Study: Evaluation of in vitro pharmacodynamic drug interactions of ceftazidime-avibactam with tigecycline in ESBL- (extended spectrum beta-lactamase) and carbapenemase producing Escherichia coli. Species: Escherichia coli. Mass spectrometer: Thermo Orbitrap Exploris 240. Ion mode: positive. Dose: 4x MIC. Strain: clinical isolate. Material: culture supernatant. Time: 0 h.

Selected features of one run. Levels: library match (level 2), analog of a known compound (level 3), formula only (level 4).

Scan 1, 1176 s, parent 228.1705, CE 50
very strong (> 60 %): 70.065 [C4H8N+]	84.081 [C5H10N+]	127.087 [C6H11N2O+]	211.145 [C11H19N2O2+ (NH3 lost)]
strong (25–60 %): 72.081 [C4H10N+]	99.055 [C4H7N2O+]	99.092 [C5H11N2+]	112.076 [C6H10NO+]	138.128 [C9H16N+ (C2H6N2O2 lost)]	183.113 [C9H15N2O2+ (C2H7N lost)]	183.149 [C10H19N2O+ (CH3NO lost)]	228.170 [precursor]
medium (5–25 %): 68.050 [C4H6N+]	123.987	203.810
What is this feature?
Ion formula C11H22N3O2+; adduct and structure open. Confidence 0.97.

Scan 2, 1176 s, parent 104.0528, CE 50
very strong (> 60 %): 56.049 [C3H6N+ (CH4S lost)]
strong (25–60 %): 61.011 [C2H5S+ (C2H5N lost)]
medium (5–25 %): 58.065 [C3H8N+ (CH2S lost)]	74.060	87.044
weak (≤ 5 %): 57.034
Which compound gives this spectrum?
Ion formula C4H10NS+; adduct and structure open. Possibly formed in the source. Confidence 1.00.

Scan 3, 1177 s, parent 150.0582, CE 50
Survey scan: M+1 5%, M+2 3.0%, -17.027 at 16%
very strong (> 60 %): 56.049 [C3H6N+ (C2H6O2S lost)]	61.011 [C2H5S+ (C3H7NO2 lost)]
strong (25–60 %): 104.053 [C4H10NS+ (CH2O2 lost)]
medium (5–25 %): 74.023 [C2H4NO2+ (C3H8S lost)]	87.026 [C4H7S+ (CH5NO2 lost)]	102.055 [C4H8NO2+ (CH4S lost)]	133.032 [C5H9O2S+ (NH3 lost)]	150.058 [precursor]
Which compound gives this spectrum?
Level 2: Methionine | C5H11NO2S | [M+H]+ | CSCCC(N)C(=O)O. Compound class: Organic acids and derivatives > Carboxylic acids and derivatives.

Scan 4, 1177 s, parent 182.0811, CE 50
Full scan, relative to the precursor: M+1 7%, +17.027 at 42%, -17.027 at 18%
very strong (> 60 %): 119.049 [C8H7O+ (CH5NO2 lost)]	136.076 [C8H10NO+ tyrosine immonium]
strong (25–60 %): 91.054 [C7H7+ benzyl/tropylium]	94.982	95.049 [C6H7O+ (piece *c1ccc(O)cc1)]	109.076	123.044 [C7H7O2+ (C2H5NO lost)]
medium (5–25 %): 48.024	54.967
Annotation?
C9H11NO3, seen as [M+H]+; assigned to Tyrosine, NC(Cc1ccc(O)cc1)C(=O)O. Class: Carboxylic acids and derivatives. Confidence 0.91.
Candidates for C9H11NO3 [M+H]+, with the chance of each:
- Tyrosine, NC(Cc1ccc(O)cc1)C(=O)O: 0.91
- other: 0.09

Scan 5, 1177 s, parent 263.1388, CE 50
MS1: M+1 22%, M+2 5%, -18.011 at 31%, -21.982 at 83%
very strong (> 60 %): 70.065 [C4H8N+]
Best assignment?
Ion C14H19N2O3+, likely [M+H]+ of C14H18N2O3; structure open. Confidence 0.96.
Candidates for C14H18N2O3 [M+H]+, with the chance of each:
- Prolylyphenylalanine, O=C(O)C(Cc1ccccc1)NC(=O)C1CCCN1: 0.16
- other: 0.84

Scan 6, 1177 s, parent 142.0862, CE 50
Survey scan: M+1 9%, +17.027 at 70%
very strong (> 60 %): 70.065 [C4H8N+ (C3H4O2 lost)]	142.086 [precursor]
strong (25–60 %): 96.081 [C6H10N+ (CH2O2 lost)]
medium (5–25 %): 44.065	114.091 [C6H12NO+ (CO lost)]
Identity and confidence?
Ion formula C7H12NO2+; adduct and structure open. Confidence 1.00.
Candidates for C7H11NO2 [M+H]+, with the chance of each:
- CC1OC(=O)C2CCCN12: 0.18
- other: 0.82

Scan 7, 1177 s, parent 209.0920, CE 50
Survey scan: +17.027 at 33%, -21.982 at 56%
very strong (> 60 %): 70.065 [C4H8N+]
strong (25–60 %): 84.044 [C4H6NO+]	181.097 [C9H13N2O2+ (CO lost)]
Best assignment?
Ion formula C10H13N2O3+; adduct and structure open. Class: Carboxylic acids and derivatives. Confidence 1.00.
Candidates, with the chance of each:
- 1,7-diazatricyclo[7.3.0.03,7]dodecane-2,6,8-trione, O=C1C2CCC(=O)N2C(=O)C2CCCN12 as [M+H]+: 0.21
- Cyclo(Pro-Glu), O=C(O)CCC1NC(=O)C2CCCN2C1=O as [M+H-H2O]+: 0.10
- PyroGlu-Pro, O=C1CCC(C(=O)N2CCCC2C(=O)O)N1 as [M+H-H2O]+: 0.06
- other: 0.63

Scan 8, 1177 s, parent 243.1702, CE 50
very strong (> 60 %): 98.060 [C5H8NO+]	98.096 [C6H12N+]
strong (25–60 %): 70.065 [C4H8N+]	84.081 [C5H10N+]	86.096 [C5H12N+]
medium (5–25 %): 77.896	80.103	84.044 [C4H6NO+]	126.055 [C6H8NO2+]	243.172 [precursor]
Identity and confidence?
Ion formula C12H23N2O3+; adduct and structure open. Confidence 0.96.

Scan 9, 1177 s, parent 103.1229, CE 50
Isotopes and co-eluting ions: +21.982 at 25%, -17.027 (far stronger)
very strong (> 60 %): 86.097 [C5H12N+ (NH3 lost)]
strong (25–60 %): 57.053
Annotation?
Ion C5H15N2+, likely [M+H]+ of C5H14N2; structure open. Class: Organonitrogen compounds. Confidence 0.92.
Candidates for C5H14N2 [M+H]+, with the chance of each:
- Cadaverine, NCCCCCN: 0.14
- Dimethylaminopropylamine, CN(C)CCCN: 0.03
- other: 0.83

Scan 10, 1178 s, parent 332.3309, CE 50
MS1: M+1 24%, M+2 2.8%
very strong (> 60 %): 91.054 [C7H7+]
strong (25–60 %): 58.065 [C3H8N+]	332.331 [precursor]
medium (5–25 %): 240.269 [C16H34N+ (C7H8 lost)]
Identity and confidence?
[M]+ of C23H42N: Benzyl-dimethyl-tetradecylammonium, CCCCCCCCCCCCCC[N+](C)(C)Cc1ccccc1, or an isomer much like it. Class: Benzene and substituted derivatives. Confidence 0.97.
Candidates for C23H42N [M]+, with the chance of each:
- Benzyl-dimethyl-tetradecylammonium, CCCCCCCCCCCCCC[N+](C)(C)Cc1ccccc1: 0.97
- other: 0.03

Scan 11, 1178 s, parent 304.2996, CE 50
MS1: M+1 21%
very strong (> 60 %): 91.054 [C7H7+]
strong (25–60 %): 58.065 [C3H8N+]	304.300 [precursor]
medium (5–25 %): 212.237 [C14H30N+ (C7H8 lost)]
What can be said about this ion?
Ion formula C21H38N+; adduct and structure open. Class: Benzene and substituted derivatives. Confidence 1.00.

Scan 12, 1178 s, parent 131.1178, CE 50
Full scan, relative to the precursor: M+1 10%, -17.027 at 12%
very strong (> 60 %): 86.096 [C5H12N+ (CH3NO lost)]
strong (25–60 %): 46.029 [CH4NO+ (C5H11N lost)]	58.029 [C2H4NO+ (C4H11N lost)]	69.070 [C5H9+ (CH6N2O lost)]	114.091 [C6H12NO+ (NH3 lost)]
medium (5–25 %): 41.039 [C3H5+ (C3H10N2O lost)]	57.034 [C3H5O+ (C3H10N2 lost)]	72.081 [C4H10N+ (C2H5NO lost)]	85.048	85.084	101.954	103.054	131.118 [precursor]
Best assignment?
Ion C6H15N2O+, likely [M+H]+ of C6H14N2O; structure open. Class: Carboxylic acids and derivatives. Confidence 0.97.
Candidates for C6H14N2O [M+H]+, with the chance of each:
- N-(5-aminopentyl)formamide, NCCCCCNC=O: 0.45
- other: 0.55

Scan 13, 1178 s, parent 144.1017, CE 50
very strong (> 60 %): 98.096 [C6H12N+ (CH2O2 lost)]
strong (25–60 %): 70.065 [C4H8N+ (C3H6O2 lost)]	98.060 [C5H8NO+ (C2H6O lost)]
medium (5–25 %): 55.054 [C4H7+ (C3H7NO2 lost)]	56.050 [C3H6N+ (C4H8O2 lost)]	72.081 [C4H10N+ (C3H4O2 lost)]	144.102 [precursor]
weak (≤ 5 %): 86.904
Which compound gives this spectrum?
Ion formula C7H14NO2+; adduct and structure open. Confidence 1.00.

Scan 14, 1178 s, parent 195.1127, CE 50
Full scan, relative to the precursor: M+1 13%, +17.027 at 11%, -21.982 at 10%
very strong (> 60 %): 70.065 [C4H8N+]	98.060 [C5H8NO+ (C5H7NO lost)]	195.113 [precursor]
medium (5–25 %): 45.033 [C2H5O+]	82.065 [C5H8N+]	108.925
Annotation?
Ion formula C10H15N2O2+; adduct and structure open. Confidence 1.00.

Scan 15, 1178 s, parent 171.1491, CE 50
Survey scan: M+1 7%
very strong (> 60 %): 72.044 [C3H6NO+ (C6H13N lost)]
strong (25–60 %): 46.065 [C2H8N+]	55.054 [C4H7+]	84.081 [C5H10N+ (C4H9NO lost)]	95.034	165.051	171.149 [precursor]
Which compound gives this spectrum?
Ion C9H19N2O+, likely [M+H]+ of C9H18N2O; structure open. Confidence 0.95.
Candidates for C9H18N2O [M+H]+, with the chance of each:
- 3-Cyclohexyl-1,1-dimethylurea, CN(C)C(=O)NC1CCCCC1: 0.25
- other: 0.75

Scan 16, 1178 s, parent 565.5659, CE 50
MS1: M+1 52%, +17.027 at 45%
very strong (> 60 %): 282.279 [C18H36NO+]	310.310 [C20H40NO+]
medium (5–25 %): 281.294	309.326 [C20H41N2+]
Best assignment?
Ion C36H73N2O2+, likely [M+H]+ of C36H72N2O2; structure open. Confidence 0.98.
Candidates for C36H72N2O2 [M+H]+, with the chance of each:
- N-[2-(hexadecanoylamino)ethyl]octadecanamide, CCCCCCCCCCCCCCCCCC(=O)NCCNC(=O)CCCCCCCCCCCCCCC: 0.56
- other: 0.44

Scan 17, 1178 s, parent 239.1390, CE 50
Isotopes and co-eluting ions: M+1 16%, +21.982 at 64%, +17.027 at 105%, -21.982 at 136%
very strong (> 60 %): 98.060 [C5H8NO+]
strong (25–60 %): 70.065 [C4H8N+]	126.056 [C6H8NO2+]
medium (5–25 %): 75.901	83.980
What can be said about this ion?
Ion formula C12H19N2O3+; adduct and structure open. Confidence 0.94.

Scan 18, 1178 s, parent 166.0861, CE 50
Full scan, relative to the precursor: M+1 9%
very strong (> 60 %): 120.081 [C8H10N+ (CH2O2 lost)]
medium (5–25 %): 103.054 [C8H7+ (CH5NO2 lost)]
Annotation?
Putatively Phenylalanine (C9H11NO2, [M+H]+): NC(Cc1ccccc1)C(=O)O. Class: Organic acids and derivatives / Carboxylic acids and derivatives.
